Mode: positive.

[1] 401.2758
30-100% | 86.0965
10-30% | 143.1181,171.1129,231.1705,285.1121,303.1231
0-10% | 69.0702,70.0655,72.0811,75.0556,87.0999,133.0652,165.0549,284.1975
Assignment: C19H37N4O5+; most likely C19H36N4O5 as [M+H]+. No structure assigned. Retention time: 2.7 min.
Assigned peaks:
  284.1975 = C14H26N3O3+
  231.1705 = C11H23N2O3+
  171.1129 = C8H15N2O2+
  165.0549 = C9H9O3+
  143.1181 = C7H15N2O+
  133.0652 = C9H9O+
  86.0965 = C5H12N+
  75.0556 = C2H7N2O+
  72.0811 = C4H10N+
  70.0655 = C4H8N+
  69.0702 = C5H9+

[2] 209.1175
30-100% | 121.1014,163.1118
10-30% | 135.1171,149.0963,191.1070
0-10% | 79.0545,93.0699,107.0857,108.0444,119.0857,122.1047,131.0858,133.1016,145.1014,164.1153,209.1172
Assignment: Ion formula C12H17O3+; adduct and structure open. Retention time: 2.6 min.
Assigned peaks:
  209.1172 = precursor
  191.1070 = C12H15O2+ (loss of H2O)
  163.1118 = C11H15O+ (loss of CH2O2)
  149.0963 = C10H13O+ (loss of C2H4O2)
  145.1014 = C11H13+ (loss of CH2O2 + H2O)
  135.1171 = C10H15+ (loss of C2H2O3)
  133.1016 = C10H13+ (loss of C2H4O3)
  131.0858 = C10H11+ (loss of C2H6O3)
  121.1014 = C9H13+ (loss of C3H4O3)
  119.0857 = C9H11+ (loss of C3H6O3)
  107.0857 = C8H11+
  93.0699 = C7H9+
  79.0545 = C6H7+

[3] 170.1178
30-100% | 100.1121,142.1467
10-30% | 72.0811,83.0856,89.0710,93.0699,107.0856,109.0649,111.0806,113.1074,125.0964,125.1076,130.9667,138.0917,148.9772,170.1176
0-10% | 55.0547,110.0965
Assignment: Ion formula C9H16NO2+; adduct and structure open. Possibly formed in the source. Retention time: 2.5 min.
Assigned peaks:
  170.1176 = precursor
  138.0917 = C8H12NO+ (loss of CH4O)
  125.0964 = C8H13O+ (loss of CH3NO)
  111.0806 = C7H11O+ (loss of C2H5NO)
  110.0965 = C7H12N+ (loss of C2H4O2)
  109.0649 = C7H9O+ (loss of C2H7NO)
  107.0856 = C8H11+ (loss of CH5NO2)
  100.1121 = C6H14N+ (loss of C3H2O2)
  93.0699 = C7H9+ (loss of C2H7NO2)
  83.0856 = C6H11+ (loss of C3H5NO2)
  72.0811 = C4H10N+ (loss of C5H6O2)
  55.0547 = C4H7+

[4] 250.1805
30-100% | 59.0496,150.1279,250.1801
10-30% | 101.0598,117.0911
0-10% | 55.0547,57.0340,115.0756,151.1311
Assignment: Ion formula C15H24NO2+; adduct and structure open. Retention time: 2.7 min.
Assigned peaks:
  250.1801 = precursor
  150.1279 = C10H16N+
  117.0911 = C6H13O2+
  115.0756 = C6H11O2+
  101.0598 = C5H9O2+
  59.0496 = C3H7O+
  57.0340 = C3H5O+
  55.0547 = C4H7+

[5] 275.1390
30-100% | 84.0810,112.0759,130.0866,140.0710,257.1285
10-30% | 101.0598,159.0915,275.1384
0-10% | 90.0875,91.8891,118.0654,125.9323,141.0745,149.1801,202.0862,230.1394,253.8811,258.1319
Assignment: C15H19N2O3+; most likely C15H18N2O3 as [M+H]+. No structure assigned. Retention time: 2.4 min.
Possible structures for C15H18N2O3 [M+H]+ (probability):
  O=C(O)CCCCNCC(=O)c1c[nH]c2ccccc12 (in silico): 0.10
  not listed: 0.90
Assigned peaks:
  275.1384 = precursor
  257.1285 = C15H17N2O2+ (loss of H2O)
  202.0862 = C12H12NO2+ (loss of C3H7NO)
  159.0915 = C10H11N2+
  140.0710 = C7H10NO2+
  130.0866 = C6H12NO2+
  118.0654 = C8H8N+
  112.0759 = C6H10NO+
  101.0598 = C5H9O2+
  84.0810 = C5H10N+

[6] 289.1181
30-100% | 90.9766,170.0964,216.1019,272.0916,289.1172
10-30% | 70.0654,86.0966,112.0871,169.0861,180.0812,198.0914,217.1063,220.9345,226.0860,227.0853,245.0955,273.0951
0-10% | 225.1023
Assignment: C15H17N2O4+; most likely C15H16N2O4 as [M+H]+. No structure assigned. Likely class: Harmala alkaloids. Retention time: 2.4 min.
Possible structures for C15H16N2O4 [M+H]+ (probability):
  O=C(O)CCC1NC(C(=O)O)Cc2c1[nH]c1ccccc21: 0.50
  O=C(O)CCC1(C(=O)O)NCCc2c1[nH]c1ccccc21: 0.05
  not listed: 0.45
Assigned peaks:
  289.1172 = precursor
  272.0916 = C15H14NO4+ (loss of NH3)
  226.0860 = C14H12NO2+ (loss of CH5NO2)
  225.1023 = C14H13N2O+ (loss of CH2O2 + H2O)
  216.1019 = C13H14NO2+ (loss of C2H3NO2)
  198.0914 = C13H12NO+ (loss of C2H5NO3)
  180.0812 = C13H10N+
  170.0964 = C12H12N+
  169.0861 = C9H13O3+
  86.0966 = C5H12N+
  70.0654 = C4H8N+

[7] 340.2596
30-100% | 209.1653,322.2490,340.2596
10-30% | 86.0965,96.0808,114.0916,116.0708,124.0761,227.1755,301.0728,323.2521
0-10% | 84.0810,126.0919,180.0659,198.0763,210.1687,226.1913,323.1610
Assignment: C18H34N3O3+; most likely C18H33N3O3 as [M+H]+. No structure assigned. Retention time: 2.4 min.
Possible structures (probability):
  O=C1CCCCCNC(=O)CCCCCNC(=O)CCCCCN1 as [M+H]+: 0.52
  6-[6-(6-aminohexanoylamino)hexanoylamino]hexanoic acid, NCCCCCC(=O)NCCCCCC(=O)NCCCCCC(=O)O as [M+H-H2O]+: 0.04
  not listed: 0.44
Assigned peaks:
  340.2596 = precursor
  322.2490 = C18H32N3O2+ (loss of H2O)
  227.1755 = C12H23N2O2+
  226.1913 = C12H24N3O+
  209.1653 = C12H21N2O+
  180.0659 = C9H10NO3+
  126.0919 = C7H12NO+
  124.0761 = C7H10NO+
  116.0708 = C5H10NO2+
  114.0916 = C6H12NO+
  96.0808 = C6H10N+
  86.0965 = C5H12N+
  84.0810 = C5H10N+

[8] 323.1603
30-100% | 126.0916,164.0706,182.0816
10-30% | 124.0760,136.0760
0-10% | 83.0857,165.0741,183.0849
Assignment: Tentative composition C16H23N2O5+. Retention time: 2.7 min.
Assigned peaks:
  182.0816 = C9H12NO3+
  164.0706 = C9H10NO2+
  136.0760 = C8H10NO+
  126.0916 = C7H12NO+
  124.0760 = C7H10NO+
  83.0857 = C6H11+

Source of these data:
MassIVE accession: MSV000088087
